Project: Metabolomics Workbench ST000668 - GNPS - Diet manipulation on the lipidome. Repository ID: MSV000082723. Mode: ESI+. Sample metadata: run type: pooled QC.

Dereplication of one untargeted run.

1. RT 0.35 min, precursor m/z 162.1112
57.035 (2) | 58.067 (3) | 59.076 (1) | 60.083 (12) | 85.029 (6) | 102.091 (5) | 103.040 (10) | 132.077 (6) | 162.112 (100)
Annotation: Carnitine, C7H15NO3, [M+H]+, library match (level 2). SMILES C[N+](C)(C)CC(O)CC(=O)[O-]. Belongs to Organic nitrogen compounds > Organonitrogen compounds.
Assigned peaks: 85.029: C4H5O2+ acylcarnitine marker; 102.091: C5H12NO+ loss of C2H4O2; 103.040: C4H7O3+ loss of C3H9N; 162.112: C7H16NO3+ precursor

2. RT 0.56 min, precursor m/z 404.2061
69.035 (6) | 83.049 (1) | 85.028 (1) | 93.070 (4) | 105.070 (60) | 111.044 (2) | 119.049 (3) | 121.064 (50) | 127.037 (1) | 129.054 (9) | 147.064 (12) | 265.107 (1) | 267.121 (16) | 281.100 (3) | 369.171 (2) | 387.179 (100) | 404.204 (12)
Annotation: Ion C22H30NO6+, likely [M+NH4]+ of C22H26O6; structure open.
Possible structures for C22H26O6 [M+NH4]+ (probability): Cc1ccc(C2OC3COC(c4ccc(C)cc4)OC3C(C(O)CO)O2)cc1, p=0.47; Cc1cccc(C2OC3COC(c4cccc(C)c4)OC3C(C(O)CO)O2)c1, p=0.06; Cc1ccccc1C1OC2COC(c3ccccc3C)OC2C(C(O)CO)O1, p=0.05; Cc1ccc(C2OCC(C3OC(c4ccc(C)cc4)OC3C(O)CO)O2)cc1, p=0.04; none of these, p=0.38
Assigned peaks: 69.035: C4H5O+; 105.070: C8H9+; 121.064: C8H9O+; 129.054: C6H9O3+; 147.064: C6H11O4+; 267.121: C14H19O5+ loss of C8H11NO; 387.179: C22H27O6+ loss of NH3; 404.204: C22H30NO6+ precursor

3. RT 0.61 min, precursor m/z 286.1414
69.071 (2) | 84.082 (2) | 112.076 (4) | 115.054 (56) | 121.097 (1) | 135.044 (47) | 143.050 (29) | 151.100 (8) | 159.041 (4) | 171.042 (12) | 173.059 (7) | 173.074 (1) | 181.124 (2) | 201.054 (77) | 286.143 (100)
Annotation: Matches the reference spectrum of Piperine. Formula C17H19NO3, ion [M+H]+, structure O=C(C=CC=Cc1ccc2c(c1)OCO2)N1CCCCC1.
Assigned peaks: 69.071: C5H9+; 84.082: C5H10N+ tetrahydropyridinium (piperidine type); 112.076: C6H10NO+ loss of C11H10O2; 115.054: C9H7+ loss of C8H13NO3; 135.044: C8H7O2+ loss of C9H13NO; 143.050: C10H7O+ loss of C7H13NO2; 173.059: C11H9O2+ loss of C6H11NO; 201.054: C12H9O3+ loss of C5H11N; 286.143: C17H20NO3+ precursor

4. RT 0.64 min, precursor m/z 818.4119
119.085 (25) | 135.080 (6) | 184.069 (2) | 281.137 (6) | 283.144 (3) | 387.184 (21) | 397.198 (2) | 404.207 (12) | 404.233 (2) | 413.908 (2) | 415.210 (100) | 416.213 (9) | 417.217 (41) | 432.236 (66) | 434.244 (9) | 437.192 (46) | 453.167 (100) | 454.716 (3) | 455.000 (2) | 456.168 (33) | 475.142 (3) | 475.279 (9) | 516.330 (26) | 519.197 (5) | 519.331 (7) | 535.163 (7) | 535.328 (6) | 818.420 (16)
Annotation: Unknown.

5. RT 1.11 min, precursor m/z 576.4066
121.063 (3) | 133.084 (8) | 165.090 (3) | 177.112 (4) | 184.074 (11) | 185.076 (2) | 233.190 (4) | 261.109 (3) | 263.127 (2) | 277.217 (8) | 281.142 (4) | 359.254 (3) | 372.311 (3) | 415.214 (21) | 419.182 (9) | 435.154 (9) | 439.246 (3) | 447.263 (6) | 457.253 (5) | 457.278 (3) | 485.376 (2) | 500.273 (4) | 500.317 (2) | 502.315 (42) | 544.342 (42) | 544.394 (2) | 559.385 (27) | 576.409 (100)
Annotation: Unknown.

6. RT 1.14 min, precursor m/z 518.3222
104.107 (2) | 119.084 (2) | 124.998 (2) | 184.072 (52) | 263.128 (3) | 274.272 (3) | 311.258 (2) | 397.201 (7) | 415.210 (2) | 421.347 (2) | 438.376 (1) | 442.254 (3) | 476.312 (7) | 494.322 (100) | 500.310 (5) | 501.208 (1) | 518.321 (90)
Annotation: [M+H]+ of LPC 18:3, C26H48NO7P (rule-based lipid annotation).
Assigned peaks: 184.072: C5H15NO4P+; 476.312: C24H47NO6P+ loss of C2H2O; 500.310: C26H47NO6P+ loss of H2O; 518.321: C26H49NO7P+ precursor

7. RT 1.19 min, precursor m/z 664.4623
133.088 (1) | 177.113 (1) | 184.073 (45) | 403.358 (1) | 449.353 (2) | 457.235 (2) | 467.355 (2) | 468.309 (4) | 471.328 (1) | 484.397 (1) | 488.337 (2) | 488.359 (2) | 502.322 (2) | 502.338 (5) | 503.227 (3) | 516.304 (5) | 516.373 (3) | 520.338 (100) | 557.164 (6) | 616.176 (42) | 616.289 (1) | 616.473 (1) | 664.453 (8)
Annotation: Not annotated.

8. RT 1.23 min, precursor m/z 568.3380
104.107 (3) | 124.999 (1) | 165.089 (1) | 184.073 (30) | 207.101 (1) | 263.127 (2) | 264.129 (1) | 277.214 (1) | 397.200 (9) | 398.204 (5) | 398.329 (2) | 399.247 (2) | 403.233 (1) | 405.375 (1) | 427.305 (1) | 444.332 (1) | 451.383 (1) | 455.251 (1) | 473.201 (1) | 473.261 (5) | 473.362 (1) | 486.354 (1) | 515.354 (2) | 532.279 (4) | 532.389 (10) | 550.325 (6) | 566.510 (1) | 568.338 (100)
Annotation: Lipid: LPC 22:6 (C30H50NO7P, [M+H]+). The chain is known only by its carbons and double bonds.
Assigned peaks: 104.107: C5H14NO+; 124.999: C2H6O4P+; 184.073: C5H15NO4P+; 263.127: C15H19O4+; 399.247: C18H40O7P+ loss of C12H11N; 455.251: C24H40O6P+ loss of C6H11NO; 473.261: C24H42O7P+ loss of C6H9N; 473.362: C30H49O4+ loss of H2NO3P; 550.325: C30H49NO6P+ loss of H2O; 568.338: C30H51NO7P+ precursor

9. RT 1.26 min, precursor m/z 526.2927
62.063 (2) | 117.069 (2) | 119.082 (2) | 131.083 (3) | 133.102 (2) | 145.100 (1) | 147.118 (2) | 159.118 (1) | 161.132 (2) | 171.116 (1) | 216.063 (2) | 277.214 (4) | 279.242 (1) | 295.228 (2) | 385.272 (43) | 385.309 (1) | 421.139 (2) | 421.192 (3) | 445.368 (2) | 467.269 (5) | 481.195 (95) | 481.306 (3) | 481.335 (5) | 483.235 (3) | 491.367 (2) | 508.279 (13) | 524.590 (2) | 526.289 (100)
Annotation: lysophosphatidylethanolamine; LPE 22:6; C27H44NO7P; [M+H]+.
Assigned peaks: 508.279: C27H43NO6P+ loss of H2O; 526.289: C27H45NO7P+ precursor

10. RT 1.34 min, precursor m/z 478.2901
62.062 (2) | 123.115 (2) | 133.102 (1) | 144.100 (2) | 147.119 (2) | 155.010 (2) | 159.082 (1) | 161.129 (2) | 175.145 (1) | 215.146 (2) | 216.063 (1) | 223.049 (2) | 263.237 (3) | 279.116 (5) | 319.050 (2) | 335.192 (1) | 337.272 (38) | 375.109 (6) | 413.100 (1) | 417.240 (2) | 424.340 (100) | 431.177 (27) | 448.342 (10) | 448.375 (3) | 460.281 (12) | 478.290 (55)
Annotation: LPE 18:2, C23H44NO7P, [M+H]+; lysophosphatidylethanolamine by its class-specific fragments.
Assigned peaks: 337.272: C21H37O3+ loss of C2H8NO4P; 460.281: C23H43NO6P+ loss of H2O; 478.290: C23H45NO7P+ precursor

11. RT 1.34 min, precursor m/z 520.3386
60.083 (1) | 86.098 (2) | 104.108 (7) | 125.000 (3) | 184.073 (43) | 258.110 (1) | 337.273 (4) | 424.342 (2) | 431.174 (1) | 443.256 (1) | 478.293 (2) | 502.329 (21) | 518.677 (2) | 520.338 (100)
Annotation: [M+H]+ of LPC 18:2, C26H50NO7P (rule-based lipid annotation).
Assigned peaks: 86.098: C5H12N+; 104.108: C5H14NO+; 125.000: C2H6O4P+; 184.073: C5H15NO4P+; 337.273: C21H37O3+ loss of C5H14NO4P; 424.342: C25H46NO4+ loss of CH5O3P; 478.293: C23H45NO7P+ loss of C3H6; 502.329: C26H49NO6P+ loss of H2O; 520.338: C26H51NO7P+ precursor

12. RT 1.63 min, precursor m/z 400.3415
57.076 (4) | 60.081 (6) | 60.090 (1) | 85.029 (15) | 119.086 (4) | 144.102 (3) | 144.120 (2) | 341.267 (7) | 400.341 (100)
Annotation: [M+H]+ of CAR 16:0, C23H45NO4 (rule-based lipid annotation).
Assigned peaks: 60.081: C3H10N+; 85.029: C4H5O2+; 119.086: C9H11+; 144.102: C7H14NO2+; 341.267: C20H37O4+ loss of C3H9N; 400.341: C23H46NO4+ precursor

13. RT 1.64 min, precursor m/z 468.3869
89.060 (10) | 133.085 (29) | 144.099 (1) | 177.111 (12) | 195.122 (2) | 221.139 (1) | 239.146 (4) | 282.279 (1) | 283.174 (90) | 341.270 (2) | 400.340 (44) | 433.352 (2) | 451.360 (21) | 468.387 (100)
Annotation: Ion formula C24H54NO7+; adduct and structure open.
Assigned peaks: 283.174: C12H27O7+ loss of C12H27N; 400.340: C23H46NO4+ loss of CH8O3; 451.360: C24H51O7+ loss of NH3; 468.387: C24H54NO7+ precursor

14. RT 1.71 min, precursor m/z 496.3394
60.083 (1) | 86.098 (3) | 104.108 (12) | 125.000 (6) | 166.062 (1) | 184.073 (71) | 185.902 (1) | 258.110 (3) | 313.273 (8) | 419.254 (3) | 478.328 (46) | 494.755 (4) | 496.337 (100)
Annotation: Level 3: LPC 16:0 | C24H50NO7P | [M+H]+.
Assigned peaks: 86.098: C5H12N+; 104.108: C5H14NO+; 125.000: C2H6O4P+; 184.073: C5H15NO4P+; 258.110: C8H21NO6P+; 313.273: C19H37O3+ loss of C5H14NO4P; 478.328: C24H49NO6P+ loss of H2O; 496.337: C24H51NO7P+ precursor

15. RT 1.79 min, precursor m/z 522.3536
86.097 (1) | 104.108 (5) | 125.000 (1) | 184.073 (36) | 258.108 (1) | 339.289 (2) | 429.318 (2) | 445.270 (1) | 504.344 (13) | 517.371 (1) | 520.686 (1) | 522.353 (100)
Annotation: Fragments are those of a lysophosphatidylcholine. Mass fits LPC 18:1, C26H52NO7P, as [M+H]+.
Assigned peaks: 104.108: C5H14NO+; 184.073: C5H15NO4P+; 339.289: C21H39O3+ loss of C5H14NO4P; 504.344: C26H51NO6P+ loss of H2O; 522.353: C26H53NO7P+ precursor

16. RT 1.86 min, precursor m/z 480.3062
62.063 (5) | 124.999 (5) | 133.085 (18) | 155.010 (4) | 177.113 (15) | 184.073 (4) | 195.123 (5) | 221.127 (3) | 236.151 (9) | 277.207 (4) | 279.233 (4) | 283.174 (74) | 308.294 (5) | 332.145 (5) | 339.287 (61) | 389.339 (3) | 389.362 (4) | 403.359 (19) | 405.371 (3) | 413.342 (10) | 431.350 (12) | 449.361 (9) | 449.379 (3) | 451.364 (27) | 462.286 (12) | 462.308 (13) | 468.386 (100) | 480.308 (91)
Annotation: [M+H]+ of LPE 18:1, C23H46NO7P (rule-based lipid annotation).
Assigned peaks: 133.085: C6H13O3+; 177.113: C8H17O4+; 308.294: C20H38NO+ loss of C3H9O6P; 339.287: C21H39O3+ loss of C2H8NO4P; 480.308: C23H47NO7P+ precursor

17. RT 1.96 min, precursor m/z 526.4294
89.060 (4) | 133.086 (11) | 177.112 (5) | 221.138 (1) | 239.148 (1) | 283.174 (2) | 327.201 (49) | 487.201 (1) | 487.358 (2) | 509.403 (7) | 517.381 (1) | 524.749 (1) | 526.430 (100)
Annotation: Ion C27H60NO8+, likely [M+NH4]+ of C27H56O8; structure open. Likely class: Organooxygen compounds.
Assigned peaks: 327.201: C14H31O8+ loss of C13H29N; 509.403: C27H57O8+ loss of NH3; 526.430: C27H60NO8+ precursor

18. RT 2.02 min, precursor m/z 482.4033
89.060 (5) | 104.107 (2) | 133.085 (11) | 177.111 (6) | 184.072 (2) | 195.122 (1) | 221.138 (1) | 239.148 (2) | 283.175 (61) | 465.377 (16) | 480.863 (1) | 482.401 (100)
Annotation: Ion C25H56NO7+, likely [M+NH4]+ of C25H52O7; structure open. Likely class: Organooxygen compounds.
Possible structures for C25H52O7 [M+NH4]+ (probability): CCCCCCCCCCCCCOCCOCCOCCOCCOCCOCCO, p=0.22; CCCCCCCCCCCC(C)OCCOCCOCCOCCOCCOCCO (in silico), p=0.10; none of these, p=0.68
Assigned peaks: 283.175: C12H27O7+ loss of C13H29N; 465.377: C25H53O7+ loss of NH3; 482.401: C25H56NO7+ precursor

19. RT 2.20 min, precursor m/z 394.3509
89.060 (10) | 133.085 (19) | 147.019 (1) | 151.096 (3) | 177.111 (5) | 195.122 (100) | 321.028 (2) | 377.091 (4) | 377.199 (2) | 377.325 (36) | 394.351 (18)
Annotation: Ion C21H48NO5+, likely [M+NH4]+ of C21H44O5; structure open. Likely class: Organooxygen compounds.
Possible structures for C21H44O5 [M+NH4]+ (probability): 2-[2-[2-(2-tridecoxyethoxy)ethoxy]ethoxy]ethanol, CCCCCCCCCCCCCOCCOCCOCCOCCO, p=0.26; 2-[2-[2-[2-(11-methyldodecoxy)ethoxy]ethoxy]ethoxy]ethanol, CC(C)CCCCCCCCCCOCCOCCOCCOCCO, p=0.03; none of these, p=0.71
Assigned peaks: 195.122: C8H19O5+ loss of C13H29N; 377.325: C21H45O5+ loss of NH3; 394.351: C21H48NO5+ precursor

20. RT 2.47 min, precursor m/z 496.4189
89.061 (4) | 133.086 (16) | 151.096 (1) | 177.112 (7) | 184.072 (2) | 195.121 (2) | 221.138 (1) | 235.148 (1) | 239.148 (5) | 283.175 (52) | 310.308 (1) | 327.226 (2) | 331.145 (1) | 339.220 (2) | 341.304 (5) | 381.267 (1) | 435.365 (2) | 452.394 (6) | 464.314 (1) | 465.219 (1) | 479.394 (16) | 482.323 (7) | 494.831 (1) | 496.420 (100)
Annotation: Ion C26H58NO7+, likely [M+NH4]+ of C26H54O7; structure open. Likely class: Organooxygen compounds.
Possible structures for C26H54O7 [M+NH4]+ (probability): 3,6,9,12,15,18-Hexaoxadotriacontan-1-ol, CCCCCCCCCCCCCCOCCOCCOCCOCCOCCOCCO, p=0.30; CCCCCCCCCCCCC(C)OCCOCCOCCOCCOCCOCCO (in silico), p=0.07; none of these, p=0.63
Assigned peaks: 239.148: C10H23O6+; 283.175: C12H27O7+; 435.365: C24H51O6+ loss of C2H7NO; 479.394: C26H55O7+ loss of NH3; 496.420: C26H58NO7+ precursor

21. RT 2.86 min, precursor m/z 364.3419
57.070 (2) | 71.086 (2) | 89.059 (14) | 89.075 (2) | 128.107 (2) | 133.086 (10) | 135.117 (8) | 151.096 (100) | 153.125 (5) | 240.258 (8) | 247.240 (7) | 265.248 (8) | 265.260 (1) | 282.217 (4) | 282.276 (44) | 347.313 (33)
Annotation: Ion formula C20H46NO4+; adduct and structure open. Likely class: Organooxygen compounds.
Assigned peaks: 135.117: C10H15+; 151.096: C6H15O4+; 247.240: C18H31+ loss of C2H15NO4; 282.276: C18H36NO+ loss of C2H10O3; 347.313: C20H43O4+ loss of NH3

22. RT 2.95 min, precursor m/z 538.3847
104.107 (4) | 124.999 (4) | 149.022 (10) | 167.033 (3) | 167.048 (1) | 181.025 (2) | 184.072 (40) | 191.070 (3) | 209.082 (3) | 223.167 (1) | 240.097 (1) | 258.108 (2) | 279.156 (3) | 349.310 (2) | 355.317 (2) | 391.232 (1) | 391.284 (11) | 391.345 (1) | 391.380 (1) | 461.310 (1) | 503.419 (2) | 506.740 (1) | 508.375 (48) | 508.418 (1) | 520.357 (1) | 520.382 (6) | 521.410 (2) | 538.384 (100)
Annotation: [M+H]+ of LPC 19:0, C27H56NO7P (rule-based lipid annotation).
Assigned peaks: 104.107: C5H14NO+; 124.999: C2H6O4P+; 149.022: C8H5O3+; 167.033: C8H7O4+; 181.025: C5H10O5P+; 184.072: C5H15NO4P+; 191.070: C11H11O3+; 209.082: C11H13O4+; 258.108: C8H21NO6P+; 391.284: C24H39O4+ loss of C3H18NO3P; 508.375: C26H55NO6P+ loss of CH2O; 538.384: C27H57NO7P+ precursor
